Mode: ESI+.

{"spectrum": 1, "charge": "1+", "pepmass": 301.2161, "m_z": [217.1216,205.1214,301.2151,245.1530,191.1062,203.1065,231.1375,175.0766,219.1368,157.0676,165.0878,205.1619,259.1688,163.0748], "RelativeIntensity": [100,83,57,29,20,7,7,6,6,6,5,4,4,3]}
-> Composition C20H29O2+; not identified further. Estimated probability 1.00. Elutes at 451 s.
Fragment ions: m/z 175.0766 C11H11O2+ (loss of C9H18); m/z 191.1062 C12H15O2+ (loss of C8H14); m/z 203.1065 C13H15O2+ (loss of C7H14); m/z 205.1214 C13H17O2+ (loss of C7H12); m/z 217.1216 C14H17O2+ (loss of C6H12); m/z 219.1368 C14H19O2+ (loss of C6H10); m/z 231.1375 C15H19O2+ (loss of C5H10); m/z 245.1530 C16H21O2+ (loss of C4H8); m/z 301.2151 C20H29O2+ (precursor)
Structure candidates for C20H28O2 [M+H]+, most likely first: 6% Sugiol, CC(C)c1cc2c(cc1O)C1(C)CCCC(C)(C)C1CC2=O; 4% CC(C)c1cc2c3c(c1O)OC1CCC(C)(C)C(CC2)C31C; 90% other

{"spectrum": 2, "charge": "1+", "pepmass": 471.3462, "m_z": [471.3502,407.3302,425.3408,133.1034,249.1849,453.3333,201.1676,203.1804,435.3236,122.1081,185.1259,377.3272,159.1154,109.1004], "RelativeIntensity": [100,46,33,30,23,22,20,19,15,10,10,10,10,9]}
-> Composition C30H47O4+; not identified further. Estimated probability 1.00. Elutes at 305 s.
Fragment ions: m/z 109.1004 C8H13+; m/z 203.1804 C15H23+; m/z 249.1849 C16H25O2+; m/z 407.3302 C29H43O+ (loss of CH2O2 + H2O); m/z 425.3408 C29H45O2+ (loss of CH2O2); m/z 435.3236 C30H43O2+ (loss of 2 H2O); m/z 453.3333 C30H45O3+ (loss of H2O); m/z 471.3502 C30H47O4+ (precursor)
Structure candidates, most likely first: 10% Gypsogenin, CC1(C)CCC2(C(=O)O)CCC3(C)C(=CCC4C5(C)CCC(O)C(C)(C=O)C5CCC43C)C2C1 as [M+H]+; 7% bayogenin, CC1(C)CCC2(C(=O)O)CCC3(C)C(=CCC4C5(C)CC(O)C(O)C(C)(CO)C5CCC43C)C2C1 as [M+H-H2O]+; 83% other

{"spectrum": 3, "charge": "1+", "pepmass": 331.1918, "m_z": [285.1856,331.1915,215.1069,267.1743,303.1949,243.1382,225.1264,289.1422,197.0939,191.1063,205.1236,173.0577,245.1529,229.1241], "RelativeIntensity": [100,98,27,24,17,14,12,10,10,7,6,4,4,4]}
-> carnosol, C20H26O4, [M+H]+, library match (level 2). SMILES C123CCCC(C)(C)C1CC(OC2=O)c1cc(C(C)C)c(O)c(O)c13 Stereochemistry is not determined. Elutes at 328 s.
Fragment ions: m/z 191.1063 C12H15O2+ (loss of C8H12O2); m/z 205.1236 C13H17O2+ (loss of C7H10O2); m/z 215.1069 C14H15O2+ (loss of C6H12O2); m/z 225.1264 C16H17O+ (loss of C4H10O3); m/z 243.1382 C16H19O2+ (loss of C4H8O2); m/z 245.1529 C16H21O2+ (loss of C4H6O2); m/z 267.1743 C19H23O+ (loss of CH2O2 + H2O); m/z 285.1856 C19H25O2+ (loss of CH2O2); m/z 289.1422 C17H21O4+ (loss of C3H6); m/z 303.1949 C19H27O3+ (loss of CO); m/z 331.1915 C20H27O4+ (precursor)

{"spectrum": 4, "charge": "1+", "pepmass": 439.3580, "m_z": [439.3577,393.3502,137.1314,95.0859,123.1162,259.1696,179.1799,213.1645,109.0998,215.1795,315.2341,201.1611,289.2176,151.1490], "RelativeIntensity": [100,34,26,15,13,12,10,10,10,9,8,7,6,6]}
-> Composition C30H47O2+; not identified further. Estimated probability 1.00. Elutes at 421 s.
Fragment ions: m/z 95.0859 C7H11+; m/z 123.1162 C9H15+; m/z 137.1314 C10H17+; m/z 151.1490 C11H19+; m/z 179.1799 C13H23+; m/z 213.1645 C16H21+; m/z 215.1795 C16H23+; m/z 259.1696 C17H23O2+ (loss of C13H24); m/z 289.2176 C19H29O2+ (loss of C11H18); m/z 315.2341 C21H31O2+ (loss of C9H16); m/z 393.3502 C29H45+ (loss of CH2O2); m/z 439.3577 C30H47O2+ (precursor)

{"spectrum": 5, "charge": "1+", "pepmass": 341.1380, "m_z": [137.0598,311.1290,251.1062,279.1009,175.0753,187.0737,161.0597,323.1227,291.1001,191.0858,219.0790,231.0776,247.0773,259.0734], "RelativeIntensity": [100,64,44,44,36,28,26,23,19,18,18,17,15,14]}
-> Composition C20H21O5+; not identified further. Estimated probability 1.00. Elutes at 198 s.
Fragment ions: m/z 137.0598 C8H9O2+; m/z 161.0597 C10H9O2+ (loss of C10H12O3); m/z 175.0753 C11H11O2+ (loss of C9H10O3); m/z 191.0858 C15H11+ (loss of C5H10O5); m/z 219.0790 C16H11O+ (loss of C4H10O4); m/z 247.0773 C17H11O2+ (loss of C3H10O3); m/z 251.1062 C17H15O2+ (loss of C3H6O3); m/z 259.0734 C18H11O2+ (loss of C2H10O3); m/z 279.1009 C18H15O3+ (loss of C2H6O2); m/z 291.1001 C19H15O3+ (loss of CH6O2); m/z 311.1290 C19H19O4+ (loss of CH2O)

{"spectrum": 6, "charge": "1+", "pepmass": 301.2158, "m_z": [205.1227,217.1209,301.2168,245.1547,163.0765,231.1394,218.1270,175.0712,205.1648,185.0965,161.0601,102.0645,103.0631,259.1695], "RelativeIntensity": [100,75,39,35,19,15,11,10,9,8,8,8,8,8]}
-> Composition C20H29O2+; not identified further. Estimated probability 1.00. Elutes at 330 s.
Fragment ions: m/z 161.0601 C10H9O2+ (loss of C10H20); m/z 163.0765 C10H11O2+ (loss of C10H18); m/z 185.0965 C13H13O+ (loss of C7H16O); m/z 205.1227 C13H17O2+ (loss of C7H12); m/z 217.1209 C14H17O2+ (loss of C6H12); m/z 231.1394 C15H19O2+ (loss of C5H10); m/z 245.1547 C16H21O2+ (loss of C4H8); m/z 259.1695 C17H23O2+ (loss of C3H6); m/z 301.2168 C20H29O2+ (precursor)
Structure candidates for C20H28O2 [M+H]+, most likely first: 6% Sugiol, CC(C)c1cc2c(cc1O)C1(C)CCCC(C)(C)C1CC2=O; 4% CC(C)c1cc2c3c(c1O)OC1CCC(C)(C)C(CC2)C31C; 90% other

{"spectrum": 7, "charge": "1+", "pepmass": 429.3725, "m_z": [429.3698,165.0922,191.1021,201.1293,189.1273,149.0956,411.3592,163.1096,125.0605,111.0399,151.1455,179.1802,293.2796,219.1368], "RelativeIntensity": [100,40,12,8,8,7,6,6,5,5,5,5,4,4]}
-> Composition C29H49O2+; not identified further. Estimated probability 0.98. Elutes at 573 s.
Fragment ions: m/z 125.0605 C7H9O2+; m/z 149.0956 C10H13O+; m/z 165.0922 C10H13O2+; m/z 179.1802 C13H23+; m/z 189.1273 C13H17O+; m/z 219.1368 C14H19O2+; m/z 411.3592 C29H47O+ (loss of H2O); m/z 429.3698 C29H49O2+ (precursor)

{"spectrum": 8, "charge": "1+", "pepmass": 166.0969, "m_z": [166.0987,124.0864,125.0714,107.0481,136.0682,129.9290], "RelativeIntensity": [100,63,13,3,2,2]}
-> Ion C8H12N3O+, likely [M+H]+ of C8H11N3O; structure open. Estimated probability 0.90. Elutes at 540 s.
Fragment ions: m/z 124.0864 C6H10N3+ (loss of C2H2O); m/z 125.0714 C6H9N2O+ (loss of C2H3N); m/z 166.0987 C8H12N3O+ (precursor)
Structure candidates for C8H11N3O [M+H]+, most likely first: 9% CC(=O)Nc1cc(C)cc(N)n1 (in silico); 3% CC(=O)Nc1ccc(C)c(N)n1 (in silico); 3% CC(=O)Nc1nc(N)ccc1C (in silico); 85% other

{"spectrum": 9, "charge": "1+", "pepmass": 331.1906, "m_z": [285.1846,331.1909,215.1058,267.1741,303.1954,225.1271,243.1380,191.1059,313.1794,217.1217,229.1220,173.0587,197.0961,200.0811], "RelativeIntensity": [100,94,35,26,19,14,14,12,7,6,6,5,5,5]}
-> C20H26O4, seen as [M+H]+. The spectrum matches carnosol, CC(C)c1cc2c(c(O)c1O)C13CCCC(C)(C)C1CC2OC3=O (MSI level 2). Elutes at 326 s.
Fragment ions: m/z 173.0587 C11H9O2+ (loss of C9H18O2); m/z 191.1059 C12H15O2+ (loss of C8H12O2); m/z 197.0961 C14H13O+ (loss of C6H14O3); m/z 215.1058 C14H15O2+ (loss of C6H12O2); m/z 217.1217 C14H17O2+ (loss of C6H10O2); m/z 225.1271 C16H17O+ (loss of C4H10O3); m/z 229.1220 C15H17O2+ (loss of C5H10O2); m/z 243.1380 C16H19O2+ (loss of C4H8O2); m/z 267.1741 C19H23O+ (loss of CH2O2 + H2O); m/z 285.1846 C19H25O2+ (loss of CH2O2); m/z 303.1954 C19H27O3+ (loss of CO); m/z 313.1794 C20H25O3+ (loss of H2O); m/z 331.1909 C20H27O4+ (precursor)

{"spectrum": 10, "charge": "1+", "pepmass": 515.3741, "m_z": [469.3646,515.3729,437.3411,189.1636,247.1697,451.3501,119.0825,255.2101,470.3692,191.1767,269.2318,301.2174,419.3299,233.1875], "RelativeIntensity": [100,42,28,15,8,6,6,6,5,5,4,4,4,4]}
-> Ion C32H51O5+, likely [M+H]+ of C32H50O5; structure open. Estimated probability 0.94. Elutes at 441 s.
Fragment ions: m/z 189.1636 C14H21+; m/z 247.1697 C16H23O2+; m/z 255.2101 C19H27+; m/z 301.2174 C20H29O2+; m/z 437.3411 C30H45O2+ (loss of C2H6O3); m/z 469.3646 C31H49O3+ (loss of CH2O2); m/z 515.3729 C32H51O5+ (precursor)
Structure candidates for C32H50O5 [M+H]+, most likely first: 7% COC(=O)C12CCC(C)C(C)C1C1C(=O)CC3C4(C)CCC(OC=O)C(C)(C)C4CCC3(C)C1(C)CC2; 6% COC(=O)C12CCC(C)(C)CC1C1=CCC3C4(C)CC(OC=O)C(O)C(C)(C)C4CCC3(C)C1(C)CC2; 5% COC(=O)C1CCC2(CO)C(CCC3(C)C2CC=C2C4CC(C)(C)CCC4(C(=O)O)CCC23C)C1(C)C; 4% COC(=O)C12CCC(C)(C)CC1C1=CCC3C4(C)CC(O)C(OC=O)C(C)(C)C4CCC3(C)C1(C)CC2; 3% CC(=O)OCC12CCC3(C(=O)O)CCC(C)C(C)C3C1=CCC1C3(C)CCC(O)C(C)(C)C3CCC12C; 75% other

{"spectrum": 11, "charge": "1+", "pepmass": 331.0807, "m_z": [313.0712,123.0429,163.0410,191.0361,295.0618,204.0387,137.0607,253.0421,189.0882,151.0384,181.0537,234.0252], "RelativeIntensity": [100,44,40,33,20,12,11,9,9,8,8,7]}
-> Composition C17H15O7+; not identified further. Estimated probability 0.95. Elutes at 188 s.
Fragment ions: m/z 123.0429 C7H7O2+; m/z 137.0607 C8H9O2+ (loss of C9H6O5); m/z 151.0384 C8H7O3+ (loss of C9H8O4); m/z 295.0618 C17H11O5+ (loss of 2 H2O); m/z 313.0712 C17H13O6+ (loss of H2O)

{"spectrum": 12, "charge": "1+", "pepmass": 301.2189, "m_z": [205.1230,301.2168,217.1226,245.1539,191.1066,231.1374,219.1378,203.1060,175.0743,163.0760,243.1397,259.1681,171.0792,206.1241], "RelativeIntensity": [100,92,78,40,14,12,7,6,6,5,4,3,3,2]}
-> Composition C20H29O2+; not identified further. Estimated probability 1.00. Elutes at 449 s.
Fragment ions: m/z 163.0760 C10H11O2+ (loss of C10H18); m/z 175.0743 C11H11O2+ (loss of C9H18); m/z 191.1066 C12H15O2+ (loss of C8H14); m/z 203.1060 C13H15O2+ (loss of C7H14); m/z 205.1230 C13H17O2+ (loss of C7H12); m/z 217.1226 C14H17O2+ (loss of C6H12); m/z 219.1378 C14H19O2+ (loss of C6H10); m/z 231.1374 C15H19O2+ (loss of C5H10); m/z 245.1539 C16H21O2+ (loss of C4H8); m/z 301.2168 C20H29O2+ (precursor)
Structure candidates for C20H28O2 [M+H]+, most likely first: 6% Sugiol, CC(C)c1cc2c(cc1O)C1(C)CCCC(C)(C)C1CC2=O; 4% CC(C)c1cc2c3c(c1O)OC1CCC(C)(C)C(CC2)C31C; 90% other

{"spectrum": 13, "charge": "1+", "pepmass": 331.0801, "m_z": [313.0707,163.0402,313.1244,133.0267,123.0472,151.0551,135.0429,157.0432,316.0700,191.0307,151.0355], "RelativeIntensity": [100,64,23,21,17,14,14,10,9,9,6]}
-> Composition C17H15O7+; not identified further. Estimated probability 0.95. Elutes at 191 s.
Fragment ions: m/z 135.0429 C8H7O2+ (loss of C9H8O5); m/z 151.0551 C12H7+ (loss of C5H8O7); m/z 163.0402 C9H7O3+ (loss of C8H8O4); m/z 313.0707 C17H13O6+ (loss of H2O)

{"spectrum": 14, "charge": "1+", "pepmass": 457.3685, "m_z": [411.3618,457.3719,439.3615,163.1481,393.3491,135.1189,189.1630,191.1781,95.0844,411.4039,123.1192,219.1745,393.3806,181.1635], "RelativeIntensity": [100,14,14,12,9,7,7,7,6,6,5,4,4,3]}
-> Ion C30H49O3+, likely [M+H]+ of C30H48O3; structure open. Class: Prenol lipids. Estimated probability 0.93. Elutes at 427 s.
Fragment ions: m/z 95.0844 C7H11+; m/z 163.1481 C12H19+; m/z 189.1630 C14H21+; m/z 191.1781 C14H23+; m/z 219.1745 C15H23O+; m/z 393.3491 C29H45+ (loss of CH2O2 + H2O); m/z 411.3618 C29H47O+ (loss of CH2O2); m/z 457.3719 C30H49O3+ (precursor)
Structure candidates for C30H48O3 [M+H]+, most likely first: 14% Ursolic acid, CC1CCC2(C(=O)O)CCC3(C)C(=CCC4C5(C)CCC(O)C(C)(C)C5CCC43C)C2C1C; 11% CC(C)C1CCC2(C(=O)O)CCC3(C)C(CCC4C5(C)CCC(=O)C(C)(C)C5CCC43C)C12; 8% Oleanolic acid, CC1(C)CCC2(C(=O)O)CCC3(C)C(=CCC4C5(C)CCC(O)C(C)(C)C5CCC43C)C2C1; 4% Bacosine, C=C(C)C1CCC2(C)CCC3(C(=O)O)C(CCC4C5(C)CCC(O)C(C)(C)C5CCC43C)C12; 4% 28-oxoallobetulin, CC1(C)CCC23CCC4(C)C(CCC5C6(C)CCC(O)C(C)(C)C6CCC54C)C2C1OC3=O; 59% other

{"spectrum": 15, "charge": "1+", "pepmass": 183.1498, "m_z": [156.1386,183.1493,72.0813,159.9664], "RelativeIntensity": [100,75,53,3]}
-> Ion C10H19N2O+, likely [M+H]+ of C10H18N2O; structure open. Estimated probability 0.99. Elutes at 188 s.
Fragment ions: m/z 72.0813 C4H10N+ (loss of C6H9NO); m/z 156.1386 C9H18NO+ (loss of HCN); m/z 183.1493 C10H19N2O+ (precursor)

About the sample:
Organism or sample type: Rosmarinus officinalis
Acquired on: Maxis II qTOF
Study design: 3D molecular cartography of a rosemary plant, mapping metabolite distribution across plant zones and organs (leaf, stem, flower). Samples were taken from numbered zones of one plant, with solvent blanks included.
This injection: material: stem; setting: plant zone 7; method: Maxis II qTOF
Dataset: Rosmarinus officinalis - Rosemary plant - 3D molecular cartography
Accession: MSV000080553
